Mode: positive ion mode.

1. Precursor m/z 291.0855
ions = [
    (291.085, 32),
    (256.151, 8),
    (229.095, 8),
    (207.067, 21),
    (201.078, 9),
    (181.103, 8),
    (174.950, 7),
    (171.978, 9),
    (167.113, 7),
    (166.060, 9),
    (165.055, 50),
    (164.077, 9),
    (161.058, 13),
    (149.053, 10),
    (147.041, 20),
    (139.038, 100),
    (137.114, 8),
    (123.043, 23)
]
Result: The ion is C15H15O6+. It comes off at 72 s.
Possible structures for C15H14O6 [M+H]+ (probability): 2-(2,3-dihydroxyphenyl)-3,4-dihydro-2H-chromene-3,5,7-triol, Oc1cc(O)c2c(c1)OC(c1cccc(O)c1O)C(O)C2, p=16%; epicatechin, Oc1cc(O)c2c(c1)OC(c1ccc(O)c(O)c1)C(O)C2, p=12%; O=C1C=CC(C2Oc3cc(O)cc(O)c3CC2O)CC1=O, p=7%; none of these, p=65%
Assigned peaks: 123.043 C7H7O2+ loss of C8H8O4; 139.038 C7H7O3+ loss of C8H8O3; 165.055 C9H9O3+ loss of C6H6O3; 291.085 C15H15O6+ precursor

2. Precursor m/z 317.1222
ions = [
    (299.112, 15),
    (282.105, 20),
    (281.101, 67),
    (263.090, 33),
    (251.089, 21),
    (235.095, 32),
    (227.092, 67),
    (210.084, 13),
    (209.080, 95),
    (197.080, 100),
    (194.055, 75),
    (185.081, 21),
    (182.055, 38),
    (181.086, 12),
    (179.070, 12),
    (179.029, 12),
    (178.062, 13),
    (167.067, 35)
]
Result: Likely formula C14H20O8 ([M+H]+, ion C14H21O8+). It comes off at 113 s.
Assigned peaks: 178.062 C10H10O3+•; 179.070 C10H11O3+ loss of C4H10O5; 181.086 C10H13O3+ loss of C4H8O5; 185.081 C9H13O4+ loss of C5H8O4; 197.080 C10H13O4+ loss of C4H8O4; 209.080 C11H13O4+ loss of C3H8O4; 227.092 C11H15O5+ loss of C3H6O3; 235.095 C13H15O4+ loss of CH6O4; 263.090 C14H15O5+ loss of 3 H2O; 281.101 C14H17O6+ loss of 2 H2O; 299.112 C14H19O7+ loss of H2O

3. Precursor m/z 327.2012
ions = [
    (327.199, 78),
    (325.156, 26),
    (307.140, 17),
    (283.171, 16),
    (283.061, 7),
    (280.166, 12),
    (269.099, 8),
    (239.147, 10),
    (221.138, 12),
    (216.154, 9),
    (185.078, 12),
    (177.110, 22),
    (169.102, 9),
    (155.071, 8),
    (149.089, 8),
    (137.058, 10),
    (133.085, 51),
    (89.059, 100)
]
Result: C14H30O8, seen as [M+H]+; assigned to heptaethylene glycol, OCCOCCOCCOCCOCCOCCOCCO. It comes off at 121 s.
Possible structures for C14H30O8 [M+H]+ (probability): heptaethylene glycol, OCCOCCOCCOCCOCCOCCOCCO, p=90%; none of these, p=10%
Assigned peaks: 89.059 C4H9O2+; 133.085 C6H13O3+ loss of C8H18O5; 155.071 C8H11O3+ loss of C6H20O5; 169.102 C13H13+ loss of CH18O8; 221.138 C10H21O5+ loss of C4H10O3; 327.199 C14H31O8+ precursor

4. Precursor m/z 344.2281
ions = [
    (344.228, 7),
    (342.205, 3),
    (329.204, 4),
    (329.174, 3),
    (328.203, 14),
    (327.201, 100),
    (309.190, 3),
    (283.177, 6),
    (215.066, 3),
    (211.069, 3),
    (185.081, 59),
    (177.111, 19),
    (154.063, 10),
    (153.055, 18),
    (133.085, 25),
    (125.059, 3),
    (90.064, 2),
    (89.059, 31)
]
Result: C14H30O8, seen as [M+NH4]+; assigned to heptaethylene glycol, OCCOCCOCCOCCOCCOCCOCCO. It comes off at 122 s.
Possible structures for C14H30O8 [M+NH4]+ (probability): heptaethylene glycol, OCCOCCOCCOCCOCCOCCOCCO, p=92%; none of these, p=8%
Assigned peaks: 89.059 C4H9O2+; 133.085 C6H13O3+; 153.055 C8H9O3+ loss of C6H25NO5; 154.063 C8H10O3+•; 177.111 C8H17O4+ loss of C6H17NO4; 185.081 C9H13O4+ loss of C5H21NO4; 327.201 C14H31O8+ loss of NH3; 344.228 C14H34NO8+ precursor

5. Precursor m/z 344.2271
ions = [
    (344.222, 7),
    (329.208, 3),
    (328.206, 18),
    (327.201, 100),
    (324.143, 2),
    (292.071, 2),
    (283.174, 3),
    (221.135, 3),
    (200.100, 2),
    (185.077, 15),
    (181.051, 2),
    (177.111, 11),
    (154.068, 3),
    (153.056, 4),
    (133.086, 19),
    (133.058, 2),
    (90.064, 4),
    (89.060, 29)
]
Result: C14H30O8, seen as [M+NH4]+; assigned to heptaethylene glycol, OCCOCCOCCOCCOCCOCCOCCO. It comes off at 123 s.
Possible structures for C14H30O8 [M+NH4]+ (probability): heptaethylene glycol, OCCOCCOCCOCCOCCOCCOCCO, p=94%; none of these, p=6%
Assigned peaks: 89.060 C4H9O2+; 133.086 C6H13O3+; 177.111 C8H17O4+ loss of C6H17NO4; 327.201 C14H31O8+ loss of NH3

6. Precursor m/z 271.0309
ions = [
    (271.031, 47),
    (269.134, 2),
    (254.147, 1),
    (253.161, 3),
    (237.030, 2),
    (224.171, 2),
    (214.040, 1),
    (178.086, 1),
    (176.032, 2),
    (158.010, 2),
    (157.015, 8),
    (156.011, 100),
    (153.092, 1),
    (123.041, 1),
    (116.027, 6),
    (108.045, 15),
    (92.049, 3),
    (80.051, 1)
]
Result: [M+H]+, C9H10N4O2S2, Cc1nnc(NS(=O)(=O)c2ccc(N)cc2)s1, sulfamethizole [level 2]. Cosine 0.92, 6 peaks. It comes off at 125 s.
Assigned peaks: 92.049 C6H6N+ loss of C3H5N3O2S2; 108.045 C6H6NO+ loss of C3H5N3OS2; 116.027 C3H6N3S+ loss of C6H5NO2S; 156.011 C6H6NO2S+ loss of C3H5N3S; 158.010 C6H8NS2+ loss of C3H3N3O2; 271.031 C9H11N4O2S2+ precursor

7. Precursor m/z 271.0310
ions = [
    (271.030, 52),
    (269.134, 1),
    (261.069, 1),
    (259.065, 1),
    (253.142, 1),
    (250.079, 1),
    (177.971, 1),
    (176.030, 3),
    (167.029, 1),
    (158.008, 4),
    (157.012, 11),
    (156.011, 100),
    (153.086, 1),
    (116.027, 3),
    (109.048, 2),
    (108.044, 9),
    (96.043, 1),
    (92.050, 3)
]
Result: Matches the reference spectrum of sulfamethizole. Formula C9H10N4O2S2, ion [M+H]+, structure Cc1nnc(NS(=O)(=O)c2ccc(N)cc2)s1. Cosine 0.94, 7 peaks. It comes off at 126 s.
Assigned peaks: 92.050 C6H6N+ loss of C3H5N3O2S2; 108.044 C6H6NO+ loss of C3H5N3OS2; 116.027 C3H6N3S+ loss of C6H5NO2S; 156.011 C6H6NO2S+ loss of C3H5N3S; 158.008 C6H8NS2+ loss of C3H3N3O2; 271.030 C9H11N4O2S2+ precursor

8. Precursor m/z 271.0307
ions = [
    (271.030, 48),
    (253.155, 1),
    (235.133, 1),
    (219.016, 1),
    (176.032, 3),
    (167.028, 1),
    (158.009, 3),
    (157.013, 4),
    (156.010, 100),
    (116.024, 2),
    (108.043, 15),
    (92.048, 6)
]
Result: Putatively sulfamethizole (C9H10N4O2S2, [M+H]+): Cc1nnc(NS(=O)(=O)c2ccc(N)cc2)s1. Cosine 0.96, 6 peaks. It comes off at 127 s.
Assigned peaks: 108.043 C4H4N4+•; 156.010 C6H6NO2S+ loss of C3H5N3S; 158.009 C6H8NS2+ loss of C3H3N3O2; 271.030 C9H11N4O2S2+ precursor

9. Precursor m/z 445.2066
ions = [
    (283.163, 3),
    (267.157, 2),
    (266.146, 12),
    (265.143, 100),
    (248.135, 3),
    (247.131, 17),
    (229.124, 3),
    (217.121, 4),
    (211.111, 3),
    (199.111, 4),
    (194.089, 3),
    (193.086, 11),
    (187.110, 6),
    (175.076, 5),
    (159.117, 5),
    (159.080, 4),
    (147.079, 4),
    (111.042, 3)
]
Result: C21H32O10, [M+H]+, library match (level 2). SMILES C1C(OC2OC(CO)C(O)C(O)C2O)CC2(C)OCC1(C)C2(O)C=CC(C)=CC(=O)O Isomers are not excluded. It comes off at 138 s.
Assigned peaks: 159.080 C11H11O+; 159.117 C12H15+; 193.086 C11H13O3+; 199.111 C14H15O+; 211.111 C15H15O+; 265.143 C15H21O4+ loss of C6H12O6

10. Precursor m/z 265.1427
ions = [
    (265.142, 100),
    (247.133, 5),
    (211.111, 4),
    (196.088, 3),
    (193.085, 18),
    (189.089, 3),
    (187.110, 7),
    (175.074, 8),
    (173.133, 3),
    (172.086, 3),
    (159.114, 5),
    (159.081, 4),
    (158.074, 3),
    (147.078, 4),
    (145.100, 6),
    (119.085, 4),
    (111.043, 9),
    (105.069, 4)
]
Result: The ion is C15H21O4+. It comes off at 139 s.
Assigned peaks: 111.043 C6H7O2+ loss of C9H14O2; 119.085 C9H11+ loss of C6H10O4; 145.100 C11H13+ loss of C4H8O4; 159.081 C11H11O+ loss of C4H10O3; 173.133 C13H17+ loss of C2H4O4; 175.074 C11H11O2+ loss of C4H10O2; 193.085 C11H13O3+ loss of C4H8O; 196.088 C14H12O+•; 211.111 C15H15O+ loss of 3 H2O; 247.133 C15H19O3+ loss of H2O; 265.142 C15H21O4+ precursor

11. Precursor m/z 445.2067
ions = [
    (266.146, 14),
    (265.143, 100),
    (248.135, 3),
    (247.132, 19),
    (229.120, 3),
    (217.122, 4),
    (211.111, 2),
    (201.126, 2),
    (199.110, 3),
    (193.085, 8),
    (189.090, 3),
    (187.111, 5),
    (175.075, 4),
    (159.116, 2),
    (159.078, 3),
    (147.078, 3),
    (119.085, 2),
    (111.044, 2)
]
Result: [M+H]+ of C21H32O10; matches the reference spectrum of C(C(=O)O)=C(C)C=CC1(O)C2(C)COC1(C)CC(OC1OC(CO)C(O)C(O)C1O)C2. Stereochemistry is not determined. It comes off at 140 s.
Assigned peaks: 111.044 C6H7O2+; 119.085 C9H11+; 159.116 C12H15+; 175.075 C11H11O2+; 187.111 C13H15O+; 189.090 C12H13O2+; 193.085 C11H13O3+; 201.126 C14H17O+; 211.111 C15H15O+; 217.122 C14H17O2+; 247.132 C15H19O3+ loss of C6H14O7; 265.143 C15H21O4+ loss of C6H12O6

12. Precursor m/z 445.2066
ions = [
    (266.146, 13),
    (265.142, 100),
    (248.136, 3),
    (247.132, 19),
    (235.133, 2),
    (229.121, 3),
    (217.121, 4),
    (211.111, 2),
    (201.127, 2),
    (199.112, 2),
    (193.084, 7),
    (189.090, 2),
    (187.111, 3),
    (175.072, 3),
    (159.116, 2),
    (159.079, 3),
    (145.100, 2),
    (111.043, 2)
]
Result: [M+H]+ of C21H32O10; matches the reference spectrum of CC(C=CC1(O)C2(C)COC1(C)CC(OC1OC(CO)C(O)C(O)C1O)C2)=CC(=O)O. A positional isomer or stereoisomer could give the same spectrum. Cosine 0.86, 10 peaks. It comes off at 140 s.
Assigned peaks: 187.111 C13H15O+; 199.112 C14H15O+; 211.111 C15H15O+; 229.121 C15H17O2+; 235.133 C14H19O3+; 247.132 C15H19O3+ loss of C6H14O7; 265.142 C15H21O4+ loss of C6H12O6

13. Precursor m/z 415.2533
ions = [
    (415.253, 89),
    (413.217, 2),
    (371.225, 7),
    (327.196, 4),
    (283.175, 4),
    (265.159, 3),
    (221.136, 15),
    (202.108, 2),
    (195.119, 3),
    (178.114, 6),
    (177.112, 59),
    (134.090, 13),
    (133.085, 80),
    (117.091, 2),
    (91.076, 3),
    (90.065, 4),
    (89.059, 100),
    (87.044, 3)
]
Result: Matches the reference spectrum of Nonaethylene glycol. Formula C18H38O10, ion [M+H]+, structure O(CCOCCOCCO)CCOCCOCCOCCOCCOCCO. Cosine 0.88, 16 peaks. It comes off at 143 s.
Assigned peaks: 87.044 C4H7O2+; 89.059 C4H9O2+; 91.076 C4H11O2+; 133.085 C6H13O3+; 177.112 C8H17O4+; 283.175 C12H27O7+ loss of C6H12O3; 415.253 C18H39O10+ precursor

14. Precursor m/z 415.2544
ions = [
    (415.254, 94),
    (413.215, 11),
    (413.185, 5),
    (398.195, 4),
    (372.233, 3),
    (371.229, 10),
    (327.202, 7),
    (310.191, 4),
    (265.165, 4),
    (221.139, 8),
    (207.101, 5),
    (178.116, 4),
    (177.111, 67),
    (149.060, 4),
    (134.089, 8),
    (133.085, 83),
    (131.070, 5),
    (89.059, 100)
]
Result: Formula C18H38O10, ion [M+H]+. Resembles Nonaethylene glycol (OCCOCCOCCOCCOCCOCCOCCOCCOCCO) but not peak for peak; possibly an isomer. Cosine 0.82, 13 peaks. It comes off at 145 s.
Assigned peaks: 89.059 C4H9O2+; 131.070 C6H11O3+; 133.085 C6H13O3+; 177.111 C8H17O4+; 265.165 C12H25O6+ loss of C6H14O4; 327.202 C14H31O8+ loss of C4H8O2; 415.254 C18H39O10+ precursor

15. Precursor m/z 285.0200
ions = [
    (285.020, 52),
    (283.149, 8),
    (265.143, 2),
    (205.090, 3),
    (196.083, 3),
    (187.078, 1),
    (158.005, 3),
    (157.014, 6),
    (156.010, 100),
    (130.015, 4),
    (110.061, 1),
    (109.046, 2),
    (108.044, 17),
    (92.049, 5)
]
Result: [M+H]+, C10H9ClN4O2S, n1nc(NS(=O)(=O)c2ccc(N)cc2)ccc1Cl, Sulfachloropyridazine [level 2] Could also be Sulfaclozine (Nc1ccc(S(=O)(=O)Nc2cncc(Cl)n2)cc1). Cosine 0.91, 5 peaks. It comes off at 146 s.
Assigned peaks: 92.049 C6H6N+ loss of C4H4ClN3O2S; 108.044 C6H6NO+ loss of C4H4ClN3OS; 110.061 C6H8NO+ loss of C4H2ClN3OS; 156.010 C6H6NO2S+ loss of C4H4ClN3; 285.020 C10H10ClN4O2S+ precursor

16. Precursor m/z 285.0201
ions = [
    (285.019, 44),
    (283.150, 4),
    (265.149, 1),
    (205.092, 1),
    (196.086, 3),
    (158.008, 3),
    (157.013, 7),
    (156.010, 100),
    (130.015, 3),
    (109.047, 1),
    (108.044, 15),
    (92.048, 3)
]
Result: C10H9ClN4O2S, seen as [M+H]+; assigned to Sulfachloropyridazine, Nc1ccc(S(=O)(=O)Nc2ccc(Cl)nn2)cc1. It comes off at 147 s.
Possible structures for C10H9ClN4O2S [M+H]+ (probability): Sulfachloropyridazine, Nc1ccc(S(=O)(=O)Nc2ccc(Cl)nn2)cc1, p=90%; Sulfaclozine, Nc1ccc(S(=O)(=O)Nc2cncc(Cl)n2)cc1, p=4%; none of these, p=6%
Assigned peaks: 108.044 C6H6NO+ loss of C4H4ClN3OS; 156.010 C6H6NO2S+ loss of C4H4ClN3; 285.019 C10H10ClN4O2S+ precursor

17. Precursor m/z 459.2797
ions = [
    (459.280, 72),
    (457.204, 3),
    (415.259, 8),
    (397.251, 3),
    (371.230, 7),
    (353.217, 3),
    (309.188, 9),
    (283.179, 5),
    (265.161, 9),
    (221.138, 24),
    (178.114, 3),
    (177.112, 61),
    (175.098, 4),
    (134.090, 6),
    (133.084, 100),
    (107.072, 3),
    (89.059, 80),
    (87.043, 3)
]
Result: Putatively decaethylene glycol (C20H42O11, [M+H]+): OCCOCCOCCOCCOCCOCCOCCOCCOCCOCCO Stereochemistry is not determined. It comes off at 151 s.
Assigned peaks: 89.059 C4H9O2+; 177.112 C8H17O4+; 221.138 C10H21O5+; 353.217 C16H33O8+ loss of C4H10O3; 459.280 C20H43O11+ precursor

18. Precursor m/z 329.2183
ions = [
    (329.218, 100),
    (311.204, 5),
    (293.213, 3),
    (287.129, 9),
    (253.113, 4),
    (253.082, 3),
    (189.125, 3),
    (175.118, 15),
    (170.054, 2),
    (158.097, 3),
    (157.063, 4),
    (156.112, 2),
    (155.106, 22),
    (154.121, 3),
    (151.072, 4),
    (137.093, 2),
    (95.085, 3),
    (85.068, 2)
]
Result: The ion is C15H29N4O4+. It comes off at 162 s.
Assigned peaks: 95.085 C7H11+; 137.093 C4H13N2O3+ loss of C11H16N2O; 151.072 C4H11N2O4+ loss of C11H18N2; 155.106 C9H15O2+ loss of C6H14N4O2; 157.063 C9H7N3+•; 158.097 C11H12N+ loss of C4H17N3O4; 175.118 C6H15N4O2+ loss of C9H14O2; 329.218 C15H29N4O4+ precursor

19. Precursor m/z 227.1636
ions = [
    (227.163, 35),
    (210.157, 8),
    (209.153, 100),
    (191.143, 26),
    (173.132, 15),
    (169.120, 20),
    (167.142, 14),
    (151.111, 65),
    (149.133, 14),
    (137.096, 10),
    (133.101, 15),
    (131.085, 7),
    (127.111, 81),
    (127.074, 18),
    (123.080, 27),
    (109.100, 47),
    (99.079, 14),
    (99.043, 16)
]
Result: Likely formula C13H22O3 ([M+H]+, ion C13H23O3+). It comes off at 163 s.
Possible structures for C13H22O3 [M+H]+ (probability): 6,6-dimethyl-2,5,10-undecanetrione, CC(=O)CCCC(C)(C)C(=O)CCC(C)=O, p=19%; none of these, p=81%
Assigned peaks: 99.043 C5H7O2+ loss of C8H16O; 109.100 C8H13+ loss of C5H10O3; 123.080 C8H11O+ loss of C5H12O2; 127.074 C7H11O2+ loss of C6H12O; 127.111 C8H15O+ loss of C5H8O2; 131.085 C10H11+ loss of C3H12O3; 133.101 C10H13+ loss of C3H10O3; 137.096 C9H13O+ loss of C4H10O2; 149.133 C11H17+ loss of C2H6O3; 151.111 C10H15O+ loss of C3H8O2; 167.142 C11H19O+ loss of C2H4O2; 173.132 C13H17+ loss of 3 H2O; 191.143 C13H19O+ loss of 2 H2O; 209.153 C13H21O2+ loss of H2O; 227.163 C13H23O3+ precursor

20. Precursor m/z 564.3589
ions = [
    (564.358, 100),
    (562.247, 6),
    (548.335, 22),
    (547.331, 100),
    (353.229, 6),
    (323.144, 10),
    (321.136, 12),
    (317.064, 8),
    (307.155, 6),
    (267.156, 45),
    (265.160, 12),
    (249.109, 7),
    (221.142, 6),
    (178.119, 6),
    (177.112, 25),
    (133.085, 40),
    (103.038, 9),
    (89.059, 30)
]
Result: C24H50O13, seen as [M+NH4]+; assigned to dodecaethylene glycol, OCCOCCOCCOCCOCCOCCOCCOCCOCCOCCOCCOCCO. It comes off at 163 s.
Possible structures for C24H50O13 [M+NH4]+ (probability): dodecaethylene glycol, OCCOCCOCCOCCOCCOCCOCCOCCOCCOCCOCCOCCO, p=94%; none of these, p=6%
Assigned peaks: 89.059 C4H9O2+; 133.085 C6H13O3+; 177.112 C8H17O4+; 547.331 C24H51O13+ loss of NH3; 564.358 C24H54NO13+ precursor

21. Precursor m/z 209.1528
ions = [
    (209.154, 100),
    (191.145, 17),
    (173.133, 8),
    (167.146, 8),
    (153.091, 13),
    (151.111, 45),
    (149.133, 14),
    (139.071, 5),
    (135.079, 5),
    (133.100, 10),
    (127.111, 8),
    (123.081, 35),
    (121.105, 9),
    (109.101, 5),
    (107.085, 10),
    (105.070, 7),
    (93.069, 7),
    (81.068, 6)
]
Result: The ion is C13H21O2+. It comes off at 166 s.
Assigned peaks: 93.069 C7H9+ loss of C6H12O2; 105.070 C8H9+ loss of C5H12O2; 107.085 C8H11+ loss of C5H10O2; 109.101 C8H13+ loss of C5H8O2; 123.081 C8H11O+ loss of C5H10O; 127.111 C8H15O+ loss of C5H6O; 149.133 C11H17+ loss of C2H4O2; 151.111 C10H15O+ loss of C3H6O; 153.091 C9H13O2+ loss of C4H8; 209.154 C13H21O2+ precursor

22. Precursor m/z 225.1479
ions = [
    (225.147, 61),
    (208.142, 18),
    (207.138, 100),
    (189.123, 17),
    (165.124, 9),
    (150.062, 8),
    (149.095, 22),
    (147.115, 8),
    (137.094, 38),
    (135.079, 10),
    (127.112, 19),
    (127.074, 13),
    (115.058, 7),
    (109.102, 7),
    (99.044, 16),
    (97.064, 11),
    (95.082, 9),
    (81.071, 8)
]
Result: The ion is C13H21O3+. It comes off at 173 s.
Possible structures for C13H20O3 [M+H]+ (probability): Annuionone A, CC(=O)CCC1C2(C)COC1(C)CC(=O)C2, p=15%; 6,6-dimethylundec-3-ene-2,5,10-trione, CC(=O)C=CC(=O)C(C)(C)CCCC(C)=O, p=5%; CC(=O)C=CC12OC1(C)CC(O)CC2(C)C, p=4%; none of these, p=76%
Assigned peaks: 97.064 C6H9O+ loss of C7H12O2; 99.044 C5H7O2+ loss of C8H14O; 109.102 C8H13+ loss of C5H8O3; 127.074 C7H11O2+ loss of C6H10O; 127.112 C8H15O+ loss of C5H6O2; 149.095 C10H13O+ loss of C3H8O2; 207.138 C13H19O2+ loss of H2O; 225.147 C13H21O3+ precursor

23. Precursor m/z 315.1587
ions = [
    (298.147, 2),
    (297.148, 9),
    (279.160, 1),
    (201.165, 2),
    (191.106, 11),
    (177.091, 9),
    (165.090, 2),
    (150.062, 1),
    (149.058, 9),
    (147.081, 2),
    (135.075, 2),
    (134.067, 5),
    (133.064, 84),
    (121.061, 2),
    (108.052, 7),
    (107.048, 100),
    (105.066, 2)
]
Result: C19H22O4, [M+H]+: Platyphyllonol or an isomer (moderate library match). O=C(CCc1ccc(O)cc1)CC(O)CCc1ccc(O)cc1. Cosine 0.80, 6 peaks. It comes off at 184 s.
Assigned peaks: 107.048 C7H7O+; 133.064 C9H9O+ loss of C10H14O3; 147.081 C10H11O+ loss of C9H12O3

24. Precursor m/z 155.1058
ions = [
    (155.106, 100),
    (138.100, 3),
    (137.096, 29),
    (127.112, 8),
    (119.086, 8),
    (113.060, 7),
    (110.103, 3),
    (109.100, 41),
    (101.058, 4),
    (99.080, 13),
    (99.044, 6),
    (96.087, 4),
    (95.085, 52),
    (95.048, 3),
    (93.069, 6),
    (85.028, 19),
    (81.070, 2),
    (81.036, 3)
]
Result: Likely formula C9H14O2 ([M+H]+, ion C9H15O2+). It comes off at 202 s.
Possible structures for C9H14O2 [M+H]+ (probability): 5-pent-1-enyloxolan-2-one, CCCC=CC1CCC(=O)O1, p=7%; 5-(3-methylbut-1-enyl)oxolan-2-one, CC(C)C=CC1CCC(=O)O1, p=4%; none of these, p=89%
Assigned peaks: 81.070 C6H9+ loss of C3H6O2; 85.028 C4H5O2+ loss of C5H10; 95.048 C6H7O+ loss of C3H8O; 95.085 C7H11+ loss of C2H4O2; 99.044 C5H7O2+ loss of C4H8; 99.080 C6H11O+ loss of C3H4O; 113.060 C6H9O2+ loss of C3H6; 119.086 C9H11+ loss of 2 H2O; 127.112 C8H15O+ loss of CO; 137.096 C9H13O+ loss of H2O; 155.106 C9H15O2+ precursor

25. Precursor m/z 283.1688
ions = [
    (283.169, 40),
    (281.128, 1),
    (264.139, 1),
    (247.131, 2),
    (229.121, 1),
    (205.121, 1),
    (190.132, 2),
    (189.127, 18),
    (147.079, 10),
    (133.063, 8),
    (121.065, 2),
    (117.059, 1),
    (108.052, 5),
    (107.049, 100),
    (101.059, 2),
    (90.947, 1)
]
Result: The ion is C19H23O2+. It comes off at 207 s.
Possible structures for C19H24O3 [M+H-H2O]+ (probability): Centrolobol, Oc1ccc(CCCCC(O)CCc2ccc(O)cc2)cc1, p=10%; none of these, p=90%
Assigned peaks: 107.049 C7H7O+ loss of C12H16O; 189.127 C13H17O+ loss of C6H6O; 283.169 C19H23O2+ precursor

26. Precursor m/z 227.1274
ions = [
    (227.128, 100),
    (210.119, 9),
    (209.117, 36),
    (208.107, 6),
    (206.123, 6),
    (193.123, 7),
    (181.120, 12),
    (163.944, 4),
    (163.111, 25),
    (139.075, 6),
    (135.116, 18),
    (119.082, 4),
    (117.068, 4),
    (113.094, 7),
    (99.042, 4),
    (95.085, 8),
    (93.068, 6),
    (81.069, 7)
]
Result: The ion is C12H19O4+. It comes off at 210 s.
Assigned peaks: 81.069 C6H9+ loss of C6H10O4; 95.085 C7H11+ loss of C5H8O4; 135.116 C10H15+ loss of C2H4O4; 139.075 C8H11O2+ loss of C4H8O2; 163.111 C11H15O+ loss of CH2O2 + H2O; 209.117 C12H17O3+ loss of H2O; 227.128 C12H19O4+ precursor

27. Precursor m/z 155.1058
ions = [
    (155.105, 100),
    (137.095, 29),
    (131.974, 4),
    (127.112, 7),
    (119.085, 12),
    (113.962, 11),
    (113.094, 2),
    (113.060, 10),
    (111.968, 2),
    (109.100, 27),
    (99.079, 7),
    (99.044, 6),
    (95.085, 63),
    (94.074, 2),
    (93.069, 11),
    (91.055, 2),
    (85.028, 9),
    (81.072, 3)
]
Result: Likely formula C9H14O2 ([M+H]+, ion C9H15O2+). It comes off at 213 s.
Possible structures for C9H14O2 [M+H]+ (probability): 5-pent-1-enyloxolan-2-one, CCCC=CC1CCC(=O)O1, p=14%; 5-(3-methylbut-1-enyl)oxolan-2-one, CC(C)C=CC1CCC(=O)O1, p=4%; none of these, p=82%
Assigned peaks: 85.028 C4H5O2+ loss of C5H10; 93.069 C7H9+ loss of C2H6O2; 95.085 C7H11+ loss of C2H4O2; 99.044 C5H7O2+ loss of C4H8; 99.079 C6H11O+ loss of C3H4O; 109.100 C8H13+ loss of CH2O2; 113.060 C6H9O2+ loss of C3H6; 119.085 C9H11+ loss of 2 H2O; 127.112 C8H15O+ loss of CO; 137.095 C9H13O+ loss of H2O; 155.105 C9H15O2+ precursor

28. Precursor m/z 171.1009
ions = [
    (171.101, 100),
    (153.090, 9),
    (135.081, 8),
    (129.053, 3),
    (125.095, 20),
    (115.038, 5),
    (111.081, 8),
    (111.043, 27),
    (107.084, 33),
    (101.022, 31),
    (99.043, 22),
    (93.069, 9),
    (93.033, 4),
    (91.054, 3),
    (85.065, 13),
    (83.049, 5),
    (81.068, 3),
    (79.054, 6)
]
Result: Likely formula C9H14O3 ([M+H]+, ion C9H15O3+). It comes off at 233 s.
Assigned peaks: 79.054 C6H7+ loss of C3H8O3; 83.049 C5H7O+ loss of C4H8O2; 85.065 C5H9O+ loss of C4H6O2; 91.054 C7H7+ loss of C2H8O3; 93.033 C6H5O+ loss of C3H10O2; 99.043 C5H7O2+ loss of C4H8O; 101.022 C4H5O3+ loss of C5H10; 107.084 C8H11+ loss of CH2O2 + H2O; 111.043 C6H7O2+ loss of C3H8O; 111.081 C7H11O+ loss of C2H4O2; 115.038 C5H7O3+ loss of C4H8; 125.095 C8H13O+ loss of CH2O2; 153.090 C9H13O2+ loss of H2O; 171.101 C9H15O3+ precursor

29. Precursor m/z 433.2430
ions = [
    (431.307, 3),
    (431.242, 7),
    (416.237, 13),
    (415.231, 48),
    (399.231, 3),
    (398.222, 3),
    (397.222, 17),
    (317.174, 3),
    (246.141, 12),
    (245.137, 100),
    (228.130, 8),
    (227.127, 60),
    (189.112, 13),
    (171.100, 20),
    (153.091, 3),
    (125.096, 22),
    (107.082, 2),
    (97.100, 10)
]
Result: Tentative composition C21H37O9+. It comes off at 248 s.
Assigned peaks: 97.100 C7H13+; 125.096 C8H13O+; 171.100 C9H15O3+; 189.112 C9H17O4+; 227.127 C12H19O4+; 245.137 C12H21O5+ loss of C9H16O4; 397.222 C21H33O7+ loss of 2 H2O; 415.231 C21H35O8+ loss of H2O
